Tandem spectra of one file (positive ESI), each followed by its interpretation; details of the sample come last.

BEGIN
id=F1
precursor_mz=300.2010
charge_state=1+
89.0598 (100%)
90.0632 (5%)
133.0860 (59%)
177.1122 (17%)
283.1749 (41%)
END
C12H26O7, seen as [M+NH4]+; assigned to Hexaethylene glycol, OCCOCCOCCOCCOCCOCCO. (p = 0.94). Eluted at 88 s.
Fragment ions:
m/z 89.0598 C4H9O2+ (*CCOCCO)
m/z 133.0860 C6H13O3+ (*CCOCCOCCO)
m/z 283.1749 C12H27O7+ loss of NH3
Chance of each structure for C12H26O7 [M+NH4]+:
Hexaethylene glycol, OCCOCCOCCOCCOCCOCCO, p=0.94
none of these, p=0.06

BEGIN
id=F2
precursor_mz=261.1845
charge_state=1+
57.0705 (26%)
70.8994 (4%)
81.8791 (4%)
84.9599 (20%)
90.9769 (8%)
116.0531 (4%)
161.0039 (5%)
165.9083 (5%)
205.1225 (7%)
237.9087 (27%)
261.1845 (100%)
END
Unknown. Eluted at 65 s.

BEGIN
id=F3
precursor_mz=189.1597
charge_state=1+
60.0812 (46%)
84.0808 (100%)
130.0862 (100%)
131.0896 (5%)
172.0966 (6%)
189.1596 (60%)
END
[M+H]+, C9H20N2O2, [N+](C)(C)(C)CCCCC(N)C(=O)[O-], Nepsilon,nepsilon,nepsilon-trimethyllysine [level 2]. (Organic acids and derivatives / Carboxylic acids and derivatives). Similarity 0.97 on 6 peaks. Eluted at 17 s.
Fragment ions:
m/z 60.0812 C3H10N+ protonated trimethylamine
m/z 84.0808 C5H10N+
m/z 130.0862 C6H12NO2+ loss of C3H9N
m/z 189.1596 precursor

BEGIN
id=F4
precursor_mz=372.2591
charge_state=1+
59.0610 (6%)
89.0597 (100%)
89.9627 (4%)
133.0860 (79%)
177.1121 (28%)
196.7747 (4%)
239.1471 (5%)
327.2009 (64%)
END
C16H38NO8+; most likely C16H34O8 as [M+NH4]+. No structure assigned. Likely class: Organooxygen compounds. (p = 0.94). Eluted at 98 s.
Fragment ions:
m/z 89.0597 C4H9O2+
m/z 133.0860 C6H13O3+
m/z 177.1121 C8H17O4+
m/z 327.2009 C14H31O8+ loss of C2H7N
Chance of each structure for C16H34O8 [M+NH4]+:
CCOCCOCCOCCOCCOCCOCCOCCO, p=0.20
none of these, p=0.80

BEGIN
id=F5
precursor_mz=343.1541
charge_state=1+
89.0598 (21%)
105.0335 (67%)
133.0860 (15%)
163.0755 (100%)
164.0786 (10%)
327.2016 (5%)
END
Composition C20H23O5+; not identified further. (p = 1.00). Eluted at 96 s.
Fragment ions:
m/z 105.0335 C7H5O+
m/z 163.0755 C10H11O2+

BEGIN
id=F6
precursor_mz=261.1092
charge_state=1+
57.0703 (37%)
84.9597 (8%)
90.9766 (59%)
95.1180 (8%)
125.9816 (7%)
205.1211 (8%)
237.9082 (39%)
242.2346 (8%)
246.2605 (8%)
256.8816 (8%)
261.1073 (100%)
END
Not annotated. Eluted at 95 s.

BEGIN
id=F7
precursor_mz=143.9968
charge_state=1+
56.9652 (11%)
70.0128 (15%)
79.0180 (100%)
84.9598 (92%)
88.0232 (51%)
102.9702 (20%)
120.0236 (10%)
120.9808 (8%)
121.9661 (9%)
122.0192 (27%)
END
No confident match or formula. Eluted at 105 s.

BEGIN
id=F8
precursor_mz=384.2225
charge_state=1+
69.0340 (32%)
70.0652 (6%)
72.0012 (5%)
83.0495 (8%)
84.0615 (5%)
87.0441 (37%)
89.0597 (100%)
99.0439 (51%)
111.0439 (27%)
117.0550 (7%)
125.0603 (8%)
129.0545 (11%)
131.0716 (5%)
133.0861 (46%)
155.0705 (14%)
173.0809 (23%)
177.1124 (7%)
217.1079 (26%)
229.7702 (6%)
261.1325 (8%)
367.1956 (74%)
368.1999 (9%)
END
Composition C16H34NO9+; not identified further. (p = 0.93). Eluted at 96 s.
Fragment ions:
m/z 69.0340 C4H5O+
m/z 83.0495 C5H7O+
m/z 87.0441 C4H7O2+
m/z 89.0597 C4H9O2+
m/z 99.0439 C5H7O2+
m/z 111.0439 C6H7O2+
m/z 117.0550 C5H9O3+
m/z 125.0603 C7H9O2+
m/z 129.0545 C6H9O3+
m/z 133.0861 C6H13O3+
m/z 155.0705 C8H11O3+
m/z 173.0809 C8H13O4+
m/z 177.1124 C8H17O4+
m/z 367.1956 C16H31O9+ loss of NH3

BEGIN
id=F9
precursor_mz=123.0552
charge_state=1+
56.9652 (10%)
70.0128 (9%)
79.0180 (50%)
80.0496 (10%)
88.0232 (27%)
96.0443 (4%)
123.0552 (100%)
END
C6H7N2O+; most likely C6H6N2O as [M+H]+. No structure assigned. Likely class: Pyridines and derivatives. (p = 0.97). Eluted at 20 s.
Fragment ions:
m/z 79.0180 C5H3O+ loss of CH4N2
m/z 80.0496 C5H6N+ loss of HNCO
m/z 96.0443 C5H6NO+ loss of HCN
m/z 123.0552 precursor
Chance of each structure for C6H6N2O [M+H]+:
Nicotinamide, NC(=O)c1cccnc1, p=0.42
none of these, p=0.58

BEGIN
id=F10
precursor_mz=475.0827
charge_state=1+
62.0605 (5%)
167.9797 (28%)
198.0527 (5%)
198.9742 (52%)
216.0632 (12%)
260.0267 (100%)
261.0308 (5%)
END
Unassigned. Eluted at 19 s.

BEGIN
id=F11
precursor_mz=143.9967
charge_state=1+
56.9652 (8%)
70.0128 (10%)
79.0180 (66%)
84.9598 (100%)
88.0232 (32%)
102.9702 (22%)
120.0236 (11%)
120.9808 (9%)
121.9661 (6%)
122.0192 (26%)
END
Not annotated. Eluted at 95 s.

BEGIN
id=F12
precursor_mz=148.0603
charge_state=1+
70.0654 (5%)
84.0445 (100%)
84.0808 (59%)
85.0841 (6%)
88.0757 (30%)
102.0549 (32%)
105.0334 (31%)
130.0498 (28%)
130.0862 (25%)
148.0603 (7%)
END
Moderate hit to glutamic acid, NC(CCC(=O)O)C(=O)O; C5H9NO4 as [M+H]+. The formula is firmer than the structure. (Organic acids and derivatives > Carboxylic acids and derivatives). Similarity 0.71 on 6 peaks. Eluted at 20 s.
Fragment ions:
m/z 84.0445 C4H6NO+ loss of CH2O2 + H2O
m/z 102.0549 C4H8NO2+ loss of CH2O2
m/z 130.0498 C5H8NO3+ loss of H2O
m/z 148.0603 precursor

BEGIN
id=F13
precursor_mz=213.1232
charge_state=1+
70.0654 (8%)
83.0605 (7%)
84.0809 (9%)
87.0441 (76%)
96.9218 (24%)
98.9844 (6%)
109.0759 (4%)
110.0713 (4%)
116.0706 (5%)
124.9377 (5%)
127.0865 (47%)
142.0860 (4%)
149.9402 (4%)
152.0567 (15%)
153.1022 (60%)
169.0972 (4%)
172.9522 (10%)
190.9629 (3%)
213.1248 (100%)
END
C10H17N2O3+; most likely C10H16N2O3 as [M+H]+. No structure assigned. (p = 0.81). Eluted at 16 s.
Fragment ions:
m/z 70.0654 C4H8N+
m/z 83.0605 C4H7N2+
m/z 84.0809 C5H10N+
m/z 87.0441 C4H7O2+
m/z 109.0759 C6H9N2+
m/z 116.0706 C5H10NO2+ loss of C5H7NO
m/z 127.0865 C6H11N2O+ loss of C4H6O2
m/z 142.0860 C7H12NO2+ loss of C3H5NO
m/z 153.1022 C8H13N2O+ loss of C2H4O2
m/z 169.0972 C8H13N2O2+ loss of C2H4O
m/z 213.1248 precursor

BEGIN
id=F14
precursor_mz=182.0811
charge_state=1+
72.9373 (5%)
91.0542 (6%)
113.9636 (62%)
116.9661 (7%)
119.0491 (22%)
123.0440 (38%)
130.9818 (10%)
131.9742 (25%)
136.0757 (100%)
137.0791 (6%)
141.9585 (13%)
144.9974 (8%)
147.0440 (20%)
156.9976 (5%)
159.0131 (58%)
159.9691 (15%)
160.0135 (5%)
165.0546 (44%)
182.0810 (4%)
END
C9H11NO3, seen as [M+H]+; assigned to Tyrosine, NC(Cc1ccc(O)cc1)C(=O)O. Likely class: Carboxylic acids and derivatives. (p = 0.92). Eluted at 23 s.
Fragment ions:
m/z 91.0542 C7H7+ benzyl/tropylium
m/z 119.0491 C8H7O+ loss of CH5NO2
m/z 123.0440 C7H7O2+ loss of C2H5NO
m/z 136.0757 C8H10NO+ tyrosine immonium
m/z 147.0440 C9H7O2+ loss of H2O + NH3
m/z 165.0546 C9H9O3+ loss of NH3
m/z 182.0810 precursor
Chance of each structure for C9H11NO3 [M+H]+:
Tyrosine, NC(Cc1ccc(O)cc1)C(=O)O, p=0.92
none of these, p=0.08

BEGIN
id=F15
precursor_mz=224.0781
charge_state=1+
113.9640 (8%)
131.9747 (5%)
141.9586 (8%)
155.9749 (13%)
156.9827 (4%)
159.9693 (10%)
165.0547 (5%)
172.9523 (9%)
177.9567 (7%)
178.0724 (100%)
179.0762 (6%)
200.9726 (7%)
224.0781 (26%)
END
C8H10N5O3+; most likely C8H9N5O3 as [M+H]+. No structure assigned. (p = 0.94). Eluted at 26 s.
Fragment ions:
m/z 178.0724 C7H8N5O+ loss of CH2O2
m/z 224.0781 precursor
Chance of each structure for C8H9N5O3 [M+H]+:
2-[(6-oxo-1,7-dihydropurin-2-yl)amino]propanoic acid, CC(Nc1nc2nc[nH]c2c(=O)[nH]1)C(=O)O, p=0.48
2-[(1-hydroxy-2-oxopropyl)amino]-1,7-dihydropurin-6-one, CC(=O)C(O)Nc1nc2nc[nH]c2c(=O)[nH]1, p=0.05
none of these, p=0.47

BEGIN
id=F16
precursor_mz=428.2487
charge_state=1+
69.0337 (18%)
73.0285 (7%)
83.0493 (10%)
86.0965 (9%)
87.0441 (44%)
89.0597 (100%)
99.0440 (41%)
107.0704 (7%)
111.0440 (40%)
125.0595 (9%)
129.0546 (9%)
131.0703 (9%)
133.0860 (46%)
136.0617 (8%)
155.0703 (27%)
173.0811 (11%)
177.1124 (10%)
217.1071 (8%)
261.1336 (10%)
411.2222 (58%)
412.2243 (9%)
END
Composition C18H38NO10+; not identified further. (p = 0.99). Eluted at 103 s.
Fragment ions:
m/z 69.0337 C4H5O+
m/z 73.0285 C3H5O2+
m/z 83.0493 C5H7O+
m/z 87.0441 C4H7O2+
m/z 89.0597 C4H9O2+
m/z 99.0440 C5H7O2+
m/z 107.0704 C4H11O3+
m/z 111.0440 C6H7O2+
m/z 125.0595 C7H9O2+
m/z 129.0546 C6H9O3+
m/z 131.0703 C6H11O3+
m/z 133.0860 C6H13O3+
m/z 155.0703 C8H11O3+
m/z 173.0811 C8H13O4+
m/z 177.1124 C8H17O4+
m/z 217.1071 C10H17O5+
m/z 411.2222 C18H35O10+ loss of NH3

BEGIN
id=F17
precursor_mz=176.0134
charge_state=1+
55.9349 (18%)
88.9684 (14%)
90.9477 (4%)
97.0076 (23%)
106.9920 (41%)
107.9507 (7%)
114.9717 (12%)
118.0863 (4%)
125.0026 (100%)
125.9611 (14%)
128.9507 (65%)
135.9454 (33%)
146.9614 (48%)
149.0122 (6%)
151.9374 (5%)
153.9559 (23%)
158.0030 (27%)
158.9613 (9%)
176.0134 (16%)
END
No annotation. Eluted at 81 s.

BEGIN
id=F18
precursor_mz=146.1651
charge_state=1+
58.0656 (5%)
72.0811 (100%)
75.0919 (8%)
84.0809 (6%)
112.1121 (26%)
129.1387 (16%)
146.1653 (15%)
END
Level 2: spermidine | C7H19N3 | [M+H]+ | NCCCCNCCCN A positional isomer or stereoisomer could give the same spectrum. Compound class: Organonitrogen compounds. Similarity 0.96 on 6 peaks. Eluted at 37 s.
Fragment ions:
m/z 58.0656 C3H8N+ loss of C4H12N2
m/z 72.0811 C4H10N+ (*CCCCN)
m/z 75.0919 C3H11N2+ loss of C4H9N
m/z 129.1387 C7H17N2+ loss of NH3
m/z 146.1653 precursor

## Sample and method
Sample origin: Leptospira
MS platform: Q Exactive
Preparation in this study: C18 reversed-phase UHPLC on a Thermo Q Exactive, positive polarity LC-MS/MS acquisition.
Study design: Leptospira was grown in two media (EMJH and a second medium, MM) and sampled after different cultivation times to determine how long cultivation is needed to detect enough molecules by mass spectrometry. Runs include a solvent blank, a standard mix and resuspension samples.
Sample metadata: method: C18 RP-UHPLC Q Exactive positive mode; medium: EMJH medium
